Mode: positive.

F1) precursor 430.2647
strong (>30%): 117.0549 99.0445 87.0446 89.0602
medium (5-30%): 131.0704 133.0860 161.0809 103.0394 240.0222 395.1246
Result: Likely formula C18H36O10 ([M+NH4]+, ion C18H40NO10+). Estimated probability 0.97. Retention time: 4.6 min.
Assigned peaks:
  m/z 161.0809 C7H13O4+
  m/z 131.0704 C6H11O3+
  m/z 117.0549 C5H9O3+
  m/z 103.0394 C4H7O3+
  m/z 99.0445 C5H7O2+
  m/z 89.0602 C4H9O2+
  m/z 87.0446 C4H7O2+
Possible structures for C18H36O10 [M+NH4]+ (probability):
  COC(=O)CCOCCOCCOCCOCCOCCOCCOCCO 11%
  COCCOCCOCCOCCOCCOCCOCCOCCC(=O)O 5%
  COCCOCCOCCOCCOCCOCCOCCOCC(=O)OC 3%
  something else 81%

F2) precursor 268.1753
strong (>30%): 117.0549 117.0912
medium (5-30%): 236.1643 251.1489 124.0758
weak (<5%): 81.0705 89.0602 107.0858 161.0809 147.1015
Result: Composition C11H26NO6+; not identified further. Class: Carboxylic acids and derivatives. Estimated probability 1.00. Retention time: 4.7 min.
Assigned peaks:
  m/z 251.1489 C11H23O6+ (NH3 lost)
  m/z 117.0912 C6H13O2+
  m/z 117.0549 C5H9O3+
  m/z 107.0858 C8H11+
  m/z 89.0602 C4H9O2+
  m/z 81.0705 C6H9+

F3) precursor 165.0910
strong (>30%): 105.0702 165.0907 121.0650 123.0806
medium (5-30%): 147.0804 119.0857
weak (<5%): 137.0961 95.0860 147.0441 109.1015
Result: Composition C10H13O2+; not identified further. Estimated probability 1.00. Retention time: 4.7 min.
Assigned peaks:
  m/z 165.0907 C10H13O2+ precursor
  m/z 147.0804 C10H11O+ (H2O lost)
  m/z 137.0961 C9H13O+ (CO lost)
  m/z 123.0806 C8H11O+ (C2H2O lost)
  m/z 121.0650 C8H9O+ (C2H4O lost)
  m/z 119.0857 C9H11+ (CH2O2 lost)
  m/z 105.0702 C8H9+ (C2H4O2 lost)
  m/z 95.0860 C7H11+ (C3H2O2 lost)

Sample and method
Source given for the study: environmental samples
Acquired on: Q Exactive
Preparation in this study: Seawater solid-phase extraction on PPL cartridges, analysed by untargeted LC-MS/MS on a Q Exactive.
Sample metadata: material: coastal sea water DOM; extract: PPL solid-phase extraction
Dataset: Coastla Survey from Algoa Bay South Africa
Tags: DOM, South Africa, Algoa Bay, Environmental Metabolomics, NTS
